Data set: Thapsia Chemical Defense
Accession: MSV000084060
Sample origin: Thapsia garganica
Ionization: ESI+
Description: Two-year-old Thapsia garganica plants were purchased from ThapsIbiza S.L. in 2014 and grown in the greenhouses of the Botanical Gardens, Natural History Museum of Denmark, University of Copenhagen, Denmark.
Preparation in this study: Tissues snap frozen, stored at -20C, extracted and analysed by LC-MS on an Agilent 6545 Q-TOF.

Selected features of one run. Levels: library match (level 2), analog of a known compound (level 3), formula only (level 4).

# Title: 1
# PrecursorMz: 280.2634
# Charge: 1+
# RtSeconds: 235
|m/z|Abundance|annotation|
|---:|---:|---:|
|55.053|0.921|C4H7+|
|57.069|0.271|C4H9+|
|67.054|0.323|C5H7+|
|69.069|1.000|C5H9+|
|70.066|0.228|C4H8N+|
|81.068|0.513||
|83.085|0.565|C6H11+|
|84.081|0.432|C5H10N+|
|95.086|0.444|C7H11+|
|97.101|0.226|C7H13+|
|109.101|0.913|C8H13+|
|119.087|0.381||
|125.094|0.284||
|128.107|0.217|C7H14NO+|
Result: Composition C18H34NO+; not identified further. Confidence 1.00.

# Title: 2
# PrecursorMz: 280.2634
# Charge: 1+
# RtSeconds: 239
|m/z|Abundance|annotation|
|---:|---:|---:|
|55.054|1.000|C4H7+|
|57.069|0.257|C4H9+|
|69.069|0.904|C5H9+|
|79.054|0.331|C6H7+|
|81.069|0.847|C6H9+|
|83.085|0.951|C6H11+|
|86.058|0.238||
|95.086|0.951|C7H11+|
|107.087|0.330||
|109.101|0.434|C8H13+|
|114.091|0.308|C6H12NO+|
|123.116|0.275|C9H15+|
|135.118|0.285||
|149.131|0.199||
Result: Composition C18H34NO+; not identified further. Confidence 1.00.

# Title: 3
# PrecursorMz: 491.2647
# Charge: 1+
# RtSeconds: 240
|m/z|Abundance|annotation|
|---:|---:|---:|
|43.017|0.402|C2H3O+|
|57.070|1.000|C4H9+|
|67.054|0.231|C5H7+|
|128.062|0.222|C10H8+•|
|141.069|0.152|C11H9+|
|143.085|0.385|C11H11+|
|147.081|0.293|C10H11O+|
|153.070|0.149|C12H9+|
|161.096|0.301|C11H13O+|
|172.088|0.297|C12H12O+•|
|189.091|0.603|C12H13O2+|
|199.076|0.645|C13H11O2+|
|213.089|0.148|C14H13O2+|
|251.091|0.358|C13H15O5+|
Result: Composition C27H39O8+; not identified further. May be an in-source fragment. Confidence 0.93.

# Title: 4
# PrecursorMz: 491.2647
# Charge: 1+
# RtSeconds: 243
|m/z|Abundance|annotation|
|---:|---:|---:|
|43.018|0.606|C2H3O+|
|43.054|0.381|C3H7+|
|57.069|1.000|C4H9+|
|129.069|0.365|C10H9+|
|143.085|0.694|C11H11+|
|160.088|0.547|C11H12O+•|
|161.096|0.400|C11H13O+|
|171.080|0.293|C12H11O+|
|172.089|0.293|C12H12O+•|
|186.099|0.311||
|189.091|0.326|C12H13O2+|
|199.074|0.260|C13H11O2+|
|217.087|0.221|C13H13O3+|
|231.100|0.298|C14H15O3+|
Result: Composition C27H39O8+; not identified further. May be an in-source fragment. Confidence 0.93.

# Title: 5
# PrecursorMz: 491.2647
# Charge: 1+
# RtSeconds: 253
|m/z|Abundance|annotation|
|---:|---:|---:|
|43.017|0.834|C2H3O+|
|43.054|0.218|C3H7+|
|57.069|1.000|C4H9+|
|128.062|0.306|C10H8+•|
|143.085|0.798|C11H11+|
|147.080|0.278|C10H11O+|
|160.088|0.338|C11H12O+•|
|161.096|0.360|C11H13O+|
|171.079|0.299||
|172.087|0.196|C12H12O+•|
|189.091|0.525|C12H13O2+|
|205.085|0.212|C12H13O3+|
|213.091|0.168|C14H13O2+|
|231.101|0.185|C14H15O3+|
Result: Composition C27H39O8+; not identified further. Confidence 0.93.

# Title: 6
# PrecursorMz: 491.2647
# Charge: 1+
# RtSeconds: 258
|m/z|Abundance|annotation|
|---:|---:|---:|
|43.018|0.758|C2H3O+|
|43.053|0.245|C3H7+|
|57.069|1.000|C4H9+|
|128.061|0.198|C10H8+•|
|142.077|0.264|C11H10+•|
|143.086|0.762|C11H11+|
|147.080|0.318|C10H11O+|
|160.088|0.463|C11H12O+•|
|161.096|0.474|C11H13O+|
|171.080|0.234|C12H11O+|
|187.075|0.226|C12H11O2+|
|189.091|0.473|C12H13O2+|
|213.091|0.426|C14H13O2+|
|251.091|0.192|C13H15O5+|
Result: Composition C27H39O8+; not identified further. Confidence 0.93.

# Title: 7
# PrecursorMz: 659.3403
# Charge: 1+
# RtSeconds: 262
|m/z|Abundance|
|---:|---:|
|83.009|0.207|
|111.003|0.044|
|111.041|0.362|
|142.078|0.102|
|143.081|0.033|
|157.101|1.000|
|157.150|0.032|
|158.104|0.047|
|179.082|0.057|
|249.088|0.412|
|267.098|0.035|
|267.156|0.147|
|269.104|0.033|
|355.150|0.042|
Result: Not annotated.

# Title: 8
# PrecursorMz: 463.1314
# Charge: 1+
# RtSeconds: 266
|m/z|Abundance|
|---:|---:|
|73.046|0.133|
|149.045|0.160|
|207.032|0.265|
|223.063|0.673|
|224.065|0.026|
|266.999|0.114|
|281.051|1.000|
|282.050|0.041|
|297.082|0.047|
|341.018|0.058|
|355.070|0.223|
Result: Not annotated.

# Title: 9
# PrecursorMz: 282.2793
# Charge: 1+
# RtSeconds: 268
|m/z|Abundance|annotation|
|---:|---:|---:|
|41.038|0.489|C3H5+|
|43.054|0.820|C3H7+|
|44.013|0.217|CH2NO+|
|55.017|0.115|C3H3O+|
|55.054|1.000|C4H7+|
|57.070|0.523|C4H9+|
|67.054|0.188|C5H7+|
|69.070|0.620|C5H9+|
|71.085|0.086|C5H11+|
|79.054|0.119|C6H7+|
|81.070|0.103|C6H9+|
|83.085|0.166|C6H11+|
|86.060|0.057|C4H8NO+|
|93.070|0.118|C7H9+|
Result: C18H36NO+; most likely C18H35NO as [M+H]+. No structure assigned. Confidence 0.96.

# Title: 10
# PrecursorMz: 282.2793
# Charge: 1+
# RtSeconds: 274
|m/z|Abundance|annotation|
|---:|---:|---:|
|41.038|0.478|C3H5+|
|43.054|0.884|C3H7+|
|44.013|0.067|CH2NO+|
|55.054|1.000|C4H7+|
|57.069|0.611|C4H9+|
|58.065|0.058|C3H8N+|
|67.054|0.238|C5H7+|
|69.069|0.610|C5H9+|
|71.085|0.102|C5H11+|
|79.054|0.070|C6H7+|
|83.085|0.164|C6H11+|
|88.076|0.065|C4H10NO+|
|93.069|0.175|C7H9+|
|95.084|0.090|C7H11+|
Result: Composition C18H36NO+; not identified further. Confidence 1.00.

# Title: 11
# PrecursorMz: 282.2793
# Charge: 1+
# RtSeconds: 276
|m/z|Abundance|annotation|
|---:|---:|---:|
|41.037|0.215||
|43.017|0.040||
|43.053|0.480|C3H7+|
|44.013|0.150|CH2NO+|
|55.017|0.085|C3H3O+|
|55.054|1.000|C4H7+|
|57.070|0.398|C4H9+|
|67.053|0.124|C5H7+|
|69.069|0.398|C5H9+|
|77.038|0.040|C6H5+|
|81.070|0.065|C6H9+|
|83.085|0.094|C6H11+|
|93.069|0.053|C7H9+|
|100.076|0.068|C5H10NO+|
Result: C18H36NO+; most likely C18H35NO as [M+H]+. No structure assigned. Confidence 0.96.

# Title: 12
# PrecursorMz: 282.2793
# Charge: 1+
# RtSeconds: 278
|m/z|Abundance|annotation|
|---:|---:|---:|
|41.037|0.372|C3H5+|
|43.053|0.352|C3H7+|
|44.012|0.179||
|45.032|0.071||
|55.053|1.000|C4H7+|
|57.069|0.252|C4H9+|
|58.064|0.094||
|67.053|0.094|C5H7+|
|69.069|0.538|C5H9+|
|79.052|0.064||
|81.068|0.058||
|83.083|0.085||
|93.068|0.200||
|97.064|0.099|C6H9O+|
Result: Composition C18H36NO+; not identified further. Confidence 1.00.

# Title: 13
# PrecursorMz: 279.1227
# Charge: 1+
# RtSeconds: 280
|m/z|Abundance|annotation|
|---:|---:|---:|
|41.037|0.165||
|42.908|0.022||
|43.054|0.244|C3H7+|
|54.926|0.023||
|55.054|1.000|C4H7+|
|55.083|0.044||
|57.069|0.627|C4H9+|
|69.069|0.435|C5H9+|
|83.049|0.887|C5H7O+|
|83.085|0.602|C6H11+|
|97.102|0.881||
|111.118|0.270||
|111.148|0.034||
Result: C15H19O5+; most likely C15H18O5 as [M+H]+. No structure assigned. Confidence 0.95.

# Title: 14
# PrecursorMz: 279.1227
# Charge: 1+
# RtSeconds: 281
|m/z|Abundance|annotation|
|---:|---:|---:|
|41.036|0.030||
|55.054|1.000|C4H7+|
|57.070|0.136|C4H9+|
|69.070|0.202|C5H9+|
|72.960|0.053||
|83.049|0.026||
|97.064|0.084|C6H9O+|
Result: Composition C15H19O5+; not identified further. Confidence 0.99.

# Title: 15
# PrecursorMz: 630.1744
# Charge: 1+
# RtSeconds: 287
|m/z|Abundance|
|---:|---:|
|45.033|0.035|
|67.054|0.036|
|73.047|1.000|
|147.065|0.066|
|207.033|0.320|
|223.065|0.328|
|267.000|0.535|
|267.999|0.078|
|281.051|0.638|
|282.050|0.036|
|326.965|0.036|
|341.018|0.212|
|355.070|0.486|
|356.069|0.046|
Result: Unknown.

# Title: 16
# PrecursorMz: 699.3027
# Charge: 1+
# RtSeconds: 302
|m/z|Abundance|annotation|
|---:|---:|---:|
|257.125|0.007||
|479.004|0.007||
|503.295|0.014|C36H39O2+|
|516.211|0.007||
|575.231|0.009||
|635.249|0.234|C36H35N4O7+ loss of C2H8O2|
|635.351|0.007||
|636.046|0.008||
|636.252|0.010||
|639.270|0.007||
|659.290|0.018||
|667.274|0.159|C37H39N4O8+ loss of CH4O|
|668.274|0.015||
|699.302|1.000|precursor|
Result: C38H43N4O9+; most likely C38H42N4O9 as [M+H]+. No structure assigned. Likely class: Tetrapyrroles and derivatives. Confidence 0.95.
Ranked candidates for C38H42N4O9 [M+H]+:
COC(=O)CCC1=C(CC(=O)OC)c2cc3[nH]c(cc4nc(cc5[nH]c(cc1n2)c(CCC(=O)OC)c5CC(=O)OC)C(C)(C)C4=O)c(C)c3C: 10%
COC(=O)CCC1=C(CC(=O)OC)c2cc3[nH]c(cc4nc(cc5[nH]c(cc1n2)c(CCC(=O)OC)c5CC(=O)OC)C(=O)C4(C)C)c(C)c3C: 8%
CCc1c(C)c2cc3[nH]c(cc4nc(c(C(C(=O)OC)C(=O)OC)c5nc(cc1[nH]2)C(C)=C5C(=O)OC)C(CCC(=O)OC)C4C)c(C)c3C=O (in silico): 4%
none of these: 78%

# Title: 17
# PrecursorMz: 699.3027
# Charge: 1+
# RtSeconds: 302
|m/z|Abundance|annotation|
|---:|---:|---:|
|575.230|0.035||
|607.255|0.035||
|635.250|1.000|C36H35N4O7+ loss of C2H8O2|
|636.252|0.065||
|667.277|0.242|C37H39N4O8+ loss of CH4O|
|668.282|0.027||
|699.303|0.400|precursor|
Result: C38H43N4O9+; most likely C38H42N4O9 as [M+H]+. No structure assigned. Likely class: Tetrapyrroles and derivatives. Confidence 0.96.
Ranked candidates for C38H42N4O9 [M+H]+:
COC(=O)CCC1=C(CC(=O)OC)c2cc3[nH]c(cc4nc(cc5[nH]c(cc1n2)c(CCC(=O)OC)c5CC(=O)OC)C(C)(C)C4=O)c(C)c3C: 10%
COC(=O)CCC1=C(CC(=O)OC)c2cc3[nH]c(cc4nc(cc5[nH]c(cc1n2)c(CCC(=O)OC)c5CC(=O)OC)C(=O)C4(C)C)c(C)c3C: 8%
CCc1c(C)c2cc3[nH]c(cc4nc(c(C(C(=O)OC)C(=O)OC)c5nc(cc1[nH]2)C(C)=C5C(=O)OC)C(CCC(=O)OC)C4C)c(C)c3C=O (in silico): 4%
none of these: 78%

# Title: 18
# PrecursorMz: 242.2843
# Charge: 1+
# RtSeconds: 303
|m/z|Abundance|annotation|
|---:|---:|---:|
|43.053|0.885|C3H7+|
|57.070|1.000|C4H9+|
|71.086|0.514|C5H11+|
|85.099|0.042||
|100.051|0.240||
|100.066|0.053||
|155.971|0.087||
Result: Composition C16H36N+; not identified further. Likely class: Organonitrogen compounds. Confidence 1.00.

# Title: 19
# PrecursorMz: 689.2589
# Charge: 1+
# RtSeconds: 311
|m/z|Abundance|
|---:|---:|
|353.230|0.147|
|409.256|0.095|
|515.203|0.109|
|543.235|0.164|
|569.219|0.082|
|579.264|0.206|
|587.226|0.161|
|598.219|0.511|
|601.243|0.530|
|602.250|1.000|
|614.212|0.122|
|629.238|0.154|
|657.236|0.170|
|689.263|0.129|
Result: No annotation.

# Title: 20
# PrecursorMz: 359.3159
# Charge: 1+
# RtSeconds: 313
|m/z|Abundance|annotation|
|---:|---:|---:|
|57.069|0.150|C4H9+|
|67.052|0.048||
|71.086|0.110|C5H11+|
|81.070|0.051|C6H9+|
|83.085|0.073|C6H11+|
|85.101|0.220|C6H13+|
|95.085|0.251|C7H11+|
|97.100|0.139|C7H13+|
|109.100|0.077|C8H13+|
|111.115|0.083|C8H15+|
|151.148|0.046|C11H19+|
|267.269|0.138|C18H35O+ loss of C3H8O3|
|285.279|0.071|C18H37O2+ loss of C3H6O2|
|341.305|1.000|C21H41O3+ loss of H2O|
Result: C21H42O4, [M+H]+: MG 18:0 or an isomer (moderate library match). Class: monoacylglycerol.

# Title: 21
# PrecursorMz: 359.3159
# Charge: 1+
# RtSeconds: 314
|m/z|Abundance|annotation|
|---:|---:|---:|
|41.038|0.206|C3H5+|
|43.054|1.000|C3H7+|
|55.054|0.020||
|57.069|0.647|C4H9+|
|67.052|0.077||
|71.085|0.218|C5H11+|
|81.069|0.110|C6H9+|
|83.084|0.080||
|86.964|0.061||
|95.084|0.170||
|109.099|0.052||
|142.075|0.090||
|155.083|0.087||
|357.693|0.035||
Result: C21H43O4+; most likely C21H42O4 as [M+H]+. No structure assigned. Likely class: Glycerolipids. Confidence 0.97.

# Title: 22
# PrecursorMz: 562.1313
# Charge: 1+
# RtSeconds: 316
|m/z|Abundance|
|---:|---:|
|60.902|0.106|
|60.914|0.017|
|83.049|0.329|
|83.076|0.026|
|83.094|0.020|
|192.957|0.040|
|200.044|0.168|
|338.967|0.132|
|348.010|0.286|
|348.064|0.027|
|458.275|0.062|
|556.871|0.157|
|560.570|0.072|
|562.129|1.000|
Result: Not annotated.

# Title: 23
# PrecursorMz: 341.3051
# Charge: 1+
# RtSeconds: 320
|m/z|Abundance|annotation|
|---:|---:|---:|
|41.038|0.079|C3H5+|
|43.054|0.307|C3H7+|
|55.054|0.114|C4H7+|
|57.033|0.329|C3H5O+|
|57.069|1.000|C4H9+|
|69.069|0.093|C5H9+|
|71.085|0.542|C5H11+|
|81.069|0.218|C6H9+|
|83.085|0.193|C6H11+|
|85.101|0.460|C6H13+|
|95.085|0.309|C7H11+|
|97.101|0.149|C7H13+|
|285.278|0.132|C18H37O2+ loss of C3H4O|
|341.305|0.445|precursor|
Result: Composition C21H41O3+; not identified further. Likely class: Glycerolipids. Confidence 1.00.

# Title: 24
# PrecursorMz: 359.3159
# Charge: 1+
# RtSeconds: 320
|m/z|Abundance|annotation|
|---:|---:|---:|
|41.039|0.100|C3H5+|
|43.054|0.699|C3H7+|
|55.054|0.135|C4H7+|
|57.034|0.087|C3H5O+|
|57.070|1.000|C4H9+|
|67.054|0.231|C5H7+|
|69.069|0.050|C5H9+|
|71.086|0.274|C5H11+|
|81.070|0.132|C6H9+|
|83.085|0.031||
|85.101|0.122|C6H13+|
|93.070|0.064|C7H9+|
|95.085|0.147|C7H11+|
|109.102|0.033||
Result: C21H43O4+; most likely C21H42O4 as [M+H]+. No structure assigned. Likely class: Glycerolipids. Confidence 0.99.

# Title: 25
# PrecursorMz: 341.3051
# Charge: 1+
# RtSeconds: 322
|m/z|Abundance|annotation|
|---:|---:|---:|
|43.054|1.000|C3H7+|
|55.052|0.025||
|57.032|0.319|C3H5O+|
|57.069|0.569|C4H9+|
|75.900|0.050||
|81.067|0.039||
|89.061|0.191||
|95.083|0.076||
|121.098|0.090||
Result: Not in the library, but it fragments like Val-C17:0 (CCCCCCCCCCCCCCCCC(=O)NC(C(=O)O)C(C)C) offset by -29.0265 = -CH3N. That gives C21H40O3 ([M+H]+). Treat the relationship as a lead only.

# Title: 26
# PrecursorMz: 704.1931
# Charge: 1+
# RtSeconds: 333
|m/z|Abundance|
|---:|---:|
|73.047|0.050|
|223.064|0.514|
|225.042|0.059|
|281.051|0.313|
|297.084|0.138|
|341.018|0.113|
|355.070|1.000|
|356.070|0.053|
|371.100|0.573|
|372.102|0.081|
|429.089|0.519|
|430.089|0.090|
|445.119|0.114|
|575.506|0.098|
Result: Unassigned.

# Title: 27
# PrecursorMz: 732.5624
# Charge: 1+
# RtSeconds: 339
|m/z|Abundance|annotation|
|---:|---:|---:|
|60.044|1.000|C2H6NO+|
|81.069|0.100|C6H9+|
|93.069|0.142|C7H9+|
|95.085|0.102|C7H11+|
|133.100|0.085|C10H13+|
|135.115|0.083|C10H15+|
|262.252|0.679|C18H32N+|
|272.257|0.122|C16H34NO2+|
|280.263|0.598|C18H34NO+|
|298.274|0.354|C18H36NO2+|
|316.285|0.102|C18H38NO3+|
|516.477|0.083||
|534.488|0.217|C34H64NO3+|
|552.498|0.581|C34H66NO4+|
Result: C40H78NO10+; most likely C40H77NO10 as [M+H]+. No structure assigned. Likely class: Sphingolipids. Confidence 0.96.

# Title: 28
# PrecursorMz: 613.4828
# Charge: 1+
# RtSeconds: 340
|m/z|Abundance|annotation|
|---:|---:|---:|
|67.054|0.669|C5H7+|
|69.069|0.323|C5H9+|
|81.069|1.000|C6H9+|
|83.085|0.292|C6H11+|
|93.069|0.473|C7H9+|
|95.085|0.748|C7H11+|
|107.085|0.541|C8H11+|
|109.101|0.650|C8H13+|
|121.100|0.373|C9H13+|
|147.116|0.338|C11H15+|
|159.117|0.274|C12H15+|
|161.132|0.371|C12H17+|
|173.132|0.467|C13H17+|
|613.485|0.354|precursor|
Result: Composition C39H65O5+; not identified further. Likely class: Glycerolipids. Confidence 1.00.

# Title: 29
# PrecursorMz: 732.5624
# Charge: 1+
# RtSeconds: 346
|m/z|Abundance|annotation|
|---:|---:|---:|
|60.044|1.000|C2H6NO+|
|69.069|0.095|C5H9+|
|81.069|0.109|C6H9+|
|90.054|0.099|C3H8NO2+|
|95.084|0.104|C7H11+|
|245.225|0.112|C18H29+|
|262.252|0.798|C18H32N+|
|263.236|0.217|C18H31O+|
|272.258|0.119|C16H34NO2+|
|280.264|0.859|C18H34NO+|
|298.273|0.419|C18H36NO2+|
|316.284|0.112|C18H38NO3+|
|534.488|0.314|C34H64NO3+|
|552.498|0.769|C34H66NO4+|
Result: C40H78NO10+; most likely C40H77NO10 as [M+H]+. No structure assigned. Likely class: Sphingolipids. Confidence 0.97.

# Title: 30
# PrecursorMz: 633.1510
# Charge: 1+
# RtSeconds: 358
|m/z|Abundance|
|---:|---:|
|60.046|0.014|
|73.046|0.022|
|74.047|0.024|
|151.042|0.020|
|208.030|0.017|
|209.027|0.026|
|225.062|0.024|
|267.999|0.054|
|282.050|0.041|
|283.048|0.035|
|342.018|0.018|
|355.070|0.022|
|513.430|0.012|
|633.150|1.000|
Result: Unassigned.

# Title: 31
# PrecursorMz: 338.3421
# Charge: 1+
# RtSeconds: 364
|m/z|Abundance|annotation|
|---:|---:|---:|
|41.038|0.339|C3H5+|
|43.054|0.874|C3H7+|
|55.017|0.105|C3H3O+|
|55.054|1.000|C4H7+|
|57.069|0.630|C4H9+|
|67.054|0.270|C5H7+|
|69.070|0.797|C5H9+|
|71.085|0.126|C5H11+|
|81.070|0.239|C6H9+|
|83.085|0.271|C6H11+|
|93.070|0.239|C7H9+|
|95.085|0.111|C7H11+|
|97.065|0.101|C6H9O+|
|97.101|0.114|C7H13+|
Result: Composition C22H44NO+; not identified further. Likely class: Fatty Acyls. Confidence 1.00.

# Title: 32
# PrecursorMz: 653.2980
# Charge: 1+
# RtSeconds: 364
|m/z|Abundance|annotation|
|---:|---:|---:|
|465.229|0.277||
|479.243|0.088||
|480.253|0.067|C32H34NO3+|
|503.245|0.197||
|535.271|0.241||
|551.266|0.102|C33H35N4O4+|
|561.248|0.059|C34H33N4O4+ loss of C3H8O3|
|566.288|0.038||
|579.261|1.000|C34H35N4O5+ loss of C3H6O2|
|580.265|0.066||
|593.273|0.044|C35H37N4O5+ loss of C2H4O2|
|594.282|0.047||
|621.272|0.038||
|653.293|0.064|precursor|
Result: C37H41N4O7+; most likely C37H40N4O7 as [M+H]+. No structure assigned. Likely class: Tetrapyrroles and derivatives. Confidence 0.95.
Ranked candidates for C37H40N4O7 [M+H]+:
C=Cc1c(C)c2cc3nc(c4c5nc(cc6[nH]c(cc1[nH]2)c(C)c6CC)C(C)=C5C(=O)OC4(OC)C(=O)OC)C(CCC(=O)OC)C3C: 26%
C=Cc1c2[nH]c(c1C)C=C1N=C(C(=C(O)C(=O)OC)C3=NC(=CC4=NC(=C2)C(C)=C4CC)C(C)=C3C(=O)OC)C(CCC(=O)OC)C1C: 24%
CCC1=C(C=O)c2cc3[nH]c(cc4nc(c5c6[nH]c(cc1n2)c(C)c6C(=O)C5(OC)C(=O)OC)C(CCC(=O)OC)C4C)c(C)c3CC (in silico): 3%
none of these: 47%

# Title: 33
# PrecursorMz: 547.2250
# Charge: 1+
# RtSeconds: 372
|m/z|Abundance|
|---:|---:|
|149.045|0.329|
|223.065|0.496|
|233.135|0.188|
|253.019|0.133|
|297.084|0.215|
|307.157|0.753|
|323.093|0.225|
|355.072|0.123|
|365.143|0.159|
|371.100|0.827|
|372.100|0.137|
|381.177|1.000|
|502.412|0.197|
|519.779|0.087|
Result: Unassigned.
